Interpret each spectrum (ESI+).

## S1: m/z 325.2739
strong (>30%): 325.274 [precursor] 293.248 [C19H33O2+] 109.102 [C8H13+] 95.086 [C7H11+] 81.071 [C6H9+] 69.071 [C5H9+] 67.055 [C5H7+]
medium (5-30%): 93.070 [C7H9+] 85.065 [C5H9O+] 83.086 [C6H11+]
Identity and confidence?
The ion is C20H37O3+. (p = 0.99). Retention time: 267 s.

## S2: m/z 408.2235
strong (>30%): 173.081 [C8H13O4+] 88.113
medium (5-30%): 373.186 [C18H29O8+] 245.139 [C12H21O5+] 155.071 [C8H11O3+] 129.055 [C6H9O3+] 111.045 [C6H7O2+] 101.060 [C5H9O2+] 59.061
weak (<5%): 201.113 [C10H17O4+]
What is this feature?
The ion is C18H34NO9+. (p = 1.00). Retention time: 103 s.

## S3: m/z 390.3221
strong (>30%): 355.285 [C21H39O4+] 149.024
medium (5-30%): 356.288 299.259 [C18H35O3+] 97.102 [C7H13+] 95.086 [C7H11+] 85.102 [C6H13+] 83.086 [C6H11+] 71.086 [C5H11+] 69.071 [C5H9+]
Identity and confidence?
C21H44NO5+; most likely C21H40O5 as [M+NH4]+. No structure assigned. (p = 0.99). Retention time: 182 s.

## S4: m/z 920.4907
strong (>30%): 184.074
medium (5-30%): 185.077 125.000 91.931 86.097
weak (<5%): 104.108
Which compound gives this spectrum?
Not annotated. Retention time: 642 s.

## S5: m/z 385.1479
strong (>30%): 385.147 [precursor] 103.076 [C5H11O2+]
medium (5-30%): 213.074 [C8H14NaO5+] 191.107 91.930 89.060 [C4H9O2+] 88.113 87.045 [C4H7O2+] 59.061 59.050 [C3H7O+]
What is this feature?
C16H26NaO9+; most likely C16H26O9 as [M+Na]+. No structure assigned. (p = 0.97). Retention time: 102 s.
Chance of each structure for C16H26O9 [M+Na]+: O=C(O)CCCCC(=O)OCCOC(=O)CCCCC(=O)OCCO (in silico), p=0.10 | none of these, p=0.90

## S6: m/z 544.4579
strong (>30%): 383.316 [C23H43O4+] 355.286 [C21H39O4+] 91.930 71.086 [C5H11+] 59.061 57.071 [C4H9+]
medium (5-30%): 184.073 127.112 [C8H15O+] 88.113 85.102 [C6H13+]
What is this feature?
C31H62NO6+; most likely C31H58O6 as [M+NH4]+. No structure assigned. (p = 0.98). Retention time: 364 s.

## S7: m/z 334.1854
strong (>30%): 255.113 131.071 [C6H11O3+] 113.060 [C6H9O2+] 109.065 [C7H9O+] 101.060 [C5H9O2+] 99.045 [C5H7O2+] 97.065 [C6H9O+] 95.086 [C7H11+] 69.071 [C5H9+] 59.061
Identity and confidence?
The ion is C15H28NO7+. (p = 0.98). Retention time: 112 s.

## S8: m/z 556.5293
strong (>30%): 556.530 [precursor] 256.264 [C16H34NO+]
medium (5-30%): 283.263 [C18H35O2+] 102.092 88.076 70.066 59.061
weak (<5%): 91.935 91.929 71.086 [C5H11+]
Identity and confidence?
Ion formula probably C34H70NO4+. (p = 0.75). Retention time: 608 s.

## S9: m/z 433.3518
strong (>30%): 415.342 [C24H47O5+] 341.305 [C21H41O3+] 131.071 [C6H11O3+] 119.086 [C9H11+] 95.086 [C7H11+] 85.102 [C6H13+] 75.045 [C3H7O2+] 71.086 [C5H11+] 57.071 [C4H9+] 57.034 [C3H5O+]
Best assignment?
C24H49O6+; most likely C24H48O6 as [M+H]+. No structure assigned. (p = 0.98). Retention time: 375 s.
Chance of each structure for C24H48O6 [M+H]+: 3-(2,3-Dihydroxypropoxy)-2-hydroxypropyl stearate, CCCCCCCCCCCCCCCCCC(=O)OCC(O)COCC(O)CO, p=0.44 | CCCCCCCCCCCCCCCCCC(=O)OC(CO)COCC(O)CO, p=0.05 | [2-(2,3-dihydroxypropoxy)-3-hydroxypropyl] octadecanoate, CCCCCCCCCCCCCCCCCC(=O)OCC(CO)OCC(O)CO, p=0.04 | none of these, p=0.47

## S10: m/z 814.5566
strong (>30%): 814.555 [precursor] 631.491 184.074 91.932 86.097 [C5H12N+]
medium (5-30%): 755.486 [C39H73NaO10P+] 632.496 146.983 [C2H5NaO4P+] 125.000 59.061
Annotation?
The ion is C42H82NNaO10P+. Likely class: Glycerophospholipids. (p = 0.99). Retention time: 341 s.

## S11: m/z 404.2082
strong (>30%): 121.065 [C8H9O+] 105.071 [C8H9+]
medium (5-30%): 387.181 [C22H27O6+] 129.055 [C6H9O3+] 129.019 [C5H5O4+] 119.050 [C8H7O+] 93.071 [C7H9+] 88.113 69.034 [C4H5O+] 59.061
Annotation?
C22H30NO6+; most likely C22H26O6 as [M+NH4]+. No structure assigned. (p = 0.94). Retention time: 119 s.
Chance of each structure for C22H26O6 [M+NH4]+: Cc1ccc(C2OC3COC(c4ccc(C)cc4)OC3C(C(O)CO)O2)cc1, p=0.47 | Cc1ccc(C2OCC(C(O)C(O)C3COC(c4ccc(C)cc4)O3)O2)cc1, p=0.09 | Cc1ccccc1C1OC2COC(c3ccccc3C)OC2C(C(O)CO)O1, p=0.04 | Cc1ccc(C2OCC(C3OC(c4ccc(C)cc4)OC3C(O)CO)O2)cc1, p=0.03 | none of these, p=0.37

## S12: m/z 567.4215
strong (>30%): 567.420 [precursor] 205.159 [C14H21O+]
medium (5-30%): 231.175 [C16H23O+] 165.127 [C11H17O+] 157.101 [C12H13+] 149.096 [C10H13O+] 135.081 [C9H11O+] 121.102 [C9H13+] 107.086 [C8H11+] 59.061
Best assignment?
C40H55O2+; most likely C40H54O2 as [M+H]+. No structure assigned. (p = 0.91). Retention time: 353 s.
Chance of each structure for C40H54O2 [M+H]+: CC(C=CC=CC(C)=CC=CC(C)=C1C=C2C(C)(C)CCCC2(C)O1)=CC=CC(C)=C1C=C2C(C)(C)CCCC2(C)O1, p=0.08 | CC(C=CC=C(C)C=CC1=C(C)C(=O)CCC1(C)C)=CC=CC=C(C)C=CC=C(C)C=CC12OC1(C)CCCC2(C)C, p=0.07 | CC(C=CC=CC(C)=CC=CC(C)=CC=C1C(C)=C(O)CCC1(C)C)=CC=CC(C)=CC=C1C(C)=C(O)CCC1(C)C, p=0.04 | 3'-Hydroxyechinenone, CC(C=CC=C(C)C=CC1=C(C)CC(O)CC1(C)C)=CC=CC=C(C)C=CC=C(C)C=CC1=C(C)C(=O)CCC1(C)C, p=0.03 | none of these, p=0.78

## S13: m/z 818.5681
strong (>30%): 184.074
medium (5-30%): 125.000 [C2H6O4P+] 86.097 [C5H12N+]
weak (<5%): 760.579 759.438 185.077 162.956 104.108 60.082 59.050
Identity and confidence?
The ion is C47H81NO8P+. Likely class: Glycerophospholipids. (p = 0.94). Retention time: 703 s.

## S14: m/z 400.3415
strong (>30%): 400.338 85.029 [C4H5O2+]
medium (5-30%): 338.342 [C22H44NO+] 91.931 60.082 [C3H10N+] 59.061
weak (<5%): 342.337 [C21H44NO2+] 341.269 [C20H37O4+] 88.076 [C4H10NO+] 83.086
What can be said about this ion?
Fragments are those of a acylcarnitine. Mass fits CAR 16:0, C23H45NO4, as [M+H]+. Branching and the place of the chain on the backbone are not determined. Retention time: 238 s.

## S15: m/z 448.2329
strong (>30%): 149.024 [C8H5O3+] 135.081 [C9H11O+] 119.086 [C9H11+] 59.061
medium (5-30%): 431.207 [C24H31O7+] 151.076 [C9H11O2+] 133.065 [C9H9O+] 117.070 [C9H9+] 107.086 [C8H11+] 69.034 [C4H5O+]
What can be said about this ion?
C24H34NO7+; most likely C24H30O7 as [M+NH4]+. No structure assigned. (p = 0.92). Retention time: 110 s.

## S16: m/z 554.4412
strong (>30%): 554.440 [precursor] 340.321 [C21H42NO2+] 283.264 [C18H35O2+] 102.092 [C5H12NO+]
medium (5-30%): 123.117 [C9H15+] 89.060 84.081 [C5H10N+] 81.071 [C6H9+] 73.029 [C3H5O2+] 59.061
Best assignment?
The ion is C32H60NO6+. (p = 0.96). Retention time: 622 s.

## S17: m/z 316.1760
strong (>30%): 135.081 [C9H11O+] 102.092 69.034 [C4H5O+]
medium (5-30%): 165.076 [C6H13O5+] 147.065 [C6H11O4+] 129.055 [C6H9O3+] 123.117 [C9H15+] 111.045 [C6H7O2+] 107.086 [C8H11+] 83.050 [C5H7O+]
What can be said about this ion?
The ion is C15H26NO6+. (p = 0.96). Retention time: 112 s.

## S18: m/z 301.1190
strong (>30%): 255.113 [C15H15N2O2+] 136.084 135.081 [C9H11O+] 108.089 107.086 [C8H11+] 69.034 [C4H5O+]
medium (5-30%): 283.108 [C16H15N2O3+] 241.097 [C14H13N2O2+] 119.050 [C8H7O+] 70.038
What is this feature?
The ion is C16H17N2O4+. (p = 0.94). Retention time: 104 s.

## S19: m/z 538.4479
strong (>30%): 521.422 [C32H57O5+] 503.410 [C32H55O4+] 111.045 [C6H7O2+] 101.060 [C5H9O2+] 97.102 [C7H13+] 83.086 [C6H11+] 81.071 [C6H9+] 69.071 [C5H9+] 67.055 [C5H7+]
medium (5-30%): 95.086 [C7H11+]
What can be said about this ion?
Ion formula probably C32H60NO5+. (p = 0.56). Retention time: 412 s.

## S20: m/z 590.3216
strong (>30%): 531.249 [C27H41NaO7P+] 184.074 104.108 [C5H14NO+] 86.097 [C5H12N+]
medium (5-30%): 518.326 146.982 [C2H5NaO4P+] 125.001 59.061
weak (<5%): 532.250 91.932
What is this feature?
The ion is C30H50NNaO7P+. (p = 0.97). Retention time: 181 s.

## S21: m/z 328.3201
strong (>30%): 328.321 [precursor] 270.280 [C17H36NO+] 88.076 [C4H10NO+]
medium (5-30%): 271.283 157.014 129.018
weak (<5%): 185.082 98.985 91.934 59.061
What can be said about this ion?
The ion is C20H42NO2+. (p = 0.97). Retention time: 181 s.

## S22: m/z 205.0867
strong (>30%): 149.024 [C8H5O3+] 69.034 [C4H5O+]
medium (5-30%): 165.076 147.065 129.055 [C6H9O3+] 111.045 [C6H7O2+] 103.040 [C4H7O3+] 85.029 [C4H5O2+] 83.050 [C5H7O+] 57.071 [C4H9+]
Annotation?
The ion is C12H13O3+. (p = 1.00). Retention time: 108 s.

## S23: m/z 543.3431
strong (>30%): 59.061 [C2H7N2+]
medium (5-30%): 184.074 146.982 104.108 [C5H14NO+] 86.097 [C5H12N+]
weak (<5%): 485.264 [C27H37N2O6+] 339.291
Which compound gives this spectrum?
The ion is C31H47N2O6+. This ion alone may not settle the call. (p = 0.95). Retention time: 238 s.

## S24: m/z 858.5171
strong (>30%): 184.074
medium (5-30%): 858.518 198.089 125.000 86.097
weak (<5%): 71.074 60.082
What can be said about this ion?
Not annotated. Retention time: 583 s.

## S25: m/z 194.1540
strong (>30%): 194.154 [precursor] 135.081 [C9H11O+] 135.044 107.086 [C8H11+]
medium (5-30%): 159.117 [C12H15+] 105.071 [C8H9+] 91.055 [C7H7+] 58.066 [C3H8N+]
weak (<5%): 137.096 [C9H13O+] 135.117 [C10H15+]
Which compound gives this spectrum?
The ion is C12H20NO+. (p = 0.99). Retention time: 113 s.

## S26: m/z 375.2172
strong (>30%): 357.206 [C22H29O4+] 339.196 [C22H27O3+] 321.186 [C22H25O2+] 253.159 [C18H21O+] 211.112 [C15H15O+] 187.112 [C13H15O+] 185.096 [C13H13O+] 161.096 [C11H13O+] 135.081 [C9H11O+] 59.061
Identity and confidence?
Level 2: methylprednisolone | C22H30O5 | [M+H]+ | CC1CC2C(C(O)CC3(C)C2CCC3(O)C(=O)CO)C2(C)C=CC(=O)C=C12 Could also be CC1=C2CC(=O)C=CC2(C)C2C(O)CC3(C)C(CCC3(O)C(=O)CO)C2C1. Retention time: 110 s.

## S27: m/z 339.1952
strong (>30%): 339.196 [precursor] 321.186 [C22H25O2+] 253.159 [C18H21O+] 251.143 [C18H19O+] 185.097 [C13H13O+] 161.096 [C11H13O+] 59.061
medium (5-30%): 303.174 [C22H23O+] 279.174 [C20H23O+] 211.112 [C15H15O+]
Annotation?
The ion is C22H27O3+. (p = 1.00). Retention time: 113 s.
Chance of each structure: methylprednisolone, CC1CC2C(C(O)CC3(C)C2CCC3(O)C(=O)CO)C2(C)C=CC(=O)C=C12 as [M+H-2H2O]+, p=0.28 | CC1=CC(=O)C=C2CCC3C(C(O)CC4(C)C3CCC4(O)C(=O)CO)C12C as [M+H-2H2O]+, p=0.14 | CC1CC2C(=CCC3(C)C2CCC3(O)C(=O)CO)C2(C)C=CC(=O)C=C12 as [M+H-H2O]+, p=0.07 | CC1CC2C(C(O)CC3(C)C2CCC32OCC2=O)C2(C)C=CC(=O)C=C12 as [M+H-H2O]+, p=0.04 | CC1=CC2(C)C(=CC1=O)CCC1C2=CCC2(C)C1CCC2(O)C(=O)CO as [M+H-H2O]+, p=0.04 | none of these, p=0.43

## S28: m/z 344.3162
strong (>30%): 344.316 [precursor] 286.274 [C17H36NO2+] 132.102 [C6H14NO2+]
medium (5-30%): 287.278 85.029 [C4H5O2+] 72.082 [C4H10N+]
weak (<5%): 133.105 130.086 59.061 58.066
Which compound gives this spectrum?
The ion is C20H42NO3+. (p = 0.98). Retention time: 144 s.

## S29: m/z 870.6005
strong (>30%): 184.074
medium (5-30%): 125.000 [C2H6O4P+] 86.097 [C5H12N+]
weak (<5%): 870.609 [precursor] 185.077 104.108 98.985 91.934 91.929
What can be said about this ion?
Level 4: C51H85NO8P+. Retention time: 626 s.

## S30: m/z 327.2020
strong (>30%): 133.086 [C6H13O3+] 117.055 [C5H9O3+] 89.060 [C4H9O2+]
medium (5-30%): 327.200 [precursor] 311.171 [C13H27O8+] 177.112 [C8H17O4+] 59.050 [C3H7O+]
weak (<5%): 103.076 88.113 87.045
What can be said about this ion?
C14H30O8, seen as [M+H]+; assigned to heptaethylene glycol, OCCOCCOCCOCCOCCOCCOCCO. (p = 0.92). Retention time: 100 s.
Chance of each structure for C14H30O8 [M+H]+: heptaethylene glycol, OCCOCCOCCOCCOCCOCCOCCO, p=0.92 | none of these, p=0.08

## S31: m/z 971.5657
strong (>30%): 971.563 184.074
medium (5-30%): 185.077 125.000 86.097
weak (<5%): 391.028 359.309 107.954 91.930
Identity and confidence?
No annotation. Retention time: 395 s.

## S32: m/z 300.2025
strong (>30%): 283.176 [C12H27O7+] 133.086 [C6H13O3+] 89.060 [C4H9O2+] 86.097
medium (5-30%): 177.112 156.041 123.117 [C9H15+] 106.065 88.113
weak (<5%): 284.178
Identity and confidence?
The ion is C12H30NO7+. Likely class: Organooxygen compounds. (p = 1.00). Retention time: 101 s.

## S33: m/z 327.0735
strong (>30%): 295.049 [C13H12ClN2O4+] 249.043 [C12H10ClN2O2+] 194.037 [C10H9ClNO+] 59.061 [C2H7N2+]
medium (5-30%): 327.073 [precursor] 235.028 [C11H8ClN2O2+] 164.026 [C9H7ClN+] 135.081 [C9H11O+] 91.933 88.113
Annotation?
C14H16ClN2O5+; most likely C14H15ClN2O5 as [M+H]+. No structure assigned. (p = 0.90). Retention time: 113 s.

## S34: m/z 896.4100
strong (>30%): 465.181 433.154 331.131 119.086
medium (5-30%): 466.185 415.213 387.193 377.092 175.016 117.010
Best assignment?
Unknown. Retention time: 132 s.

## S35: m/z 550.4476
strong (>30%): 550.448 [precursor] 256.264 [C16H34NO+]
medium (5-30%): 321.206 [C19H29O4+] 184.074 104.108 [C5H14NO+] 102.092 [C5H12NO+] 99.045 [C5H7O2+] 91.932 88.077 [C4H10NO+] 59.061
Identity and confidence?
Ion C33H60NO5+; neutral C33H59NO5, RDBE 5; structure open. Retention time: 260 s.

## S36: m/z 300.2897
strong (>30%): 300.290 [precursor]
medium (5-30%): 242.248 [C15H32NO+] 132.102 [C6H14NO2+] 114.092 [C6H12NO+] 88.076 [C4H10NO+]
weak (<5%): 135.081 107.086 [C8H11+] 70.066 [C4H8N+] 69.034 [C4H5O+] 57.071 [C4H9+]
Which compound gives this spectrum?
The ion is C18H38NO2+. May be an in-source fragment. (p = 1.00). Retention time: 134 s.

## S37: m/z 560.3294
strong (>30%): 543.302 [C24H47O13+] 133.086 [C6H13O3+] 99.045 [C5H7O2+] 89.060 [C4H9O2+] 87.045 [C4H7O2+]
medium (5-30%): 544.306 111.045 [C6H7O2+] 104.108 83.050 [C5H7O+] 69.034 [C4H5O+]
Identity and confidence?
The ion is C24H50NO13+. (p = 0.99). Retention time: 98 s.

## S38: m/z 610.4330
strong (>30%): 417.373 [C28H49O2+] 151.076 [C9H11O2+]
medium (5-30%): 355.070 175.076 [C11H11O2+] 167.070 [C9H11O3+] 152.079 141.018 [C6H5O4+] 91.058 83.086 [C6H11+] 69.071 [C5H9+]
Annotation?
C34H60NO8+; most likely C34H56O8 as [M+NH4]+. No structure assigned. (p = 0.99). Retention time: 408 s.
Chance of each structure for C34H56O8 [M+NH4]+: Cc1c(OC2OC(C(=O)O)C(O)C(O)C2O)cc2c(c1C)OC(C)(CCCC(C)CCCC(C)CCCC(C)C)CC2 (in silico), p=0.11 | none of these, p=0.89

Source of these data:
Organism: Homo sapiens
MS platform: Q-Exactive
Study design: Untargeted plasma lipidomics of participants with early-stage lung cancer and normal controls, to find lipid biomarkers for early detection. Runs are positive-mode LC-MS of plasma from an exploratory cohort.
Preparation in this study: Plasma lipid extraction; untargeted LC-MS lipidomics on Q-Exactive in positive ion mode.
Material: plasma
Method: positive mode LC-MS, Q-Exactive
Clinical group: early-stage lung cancer
Study: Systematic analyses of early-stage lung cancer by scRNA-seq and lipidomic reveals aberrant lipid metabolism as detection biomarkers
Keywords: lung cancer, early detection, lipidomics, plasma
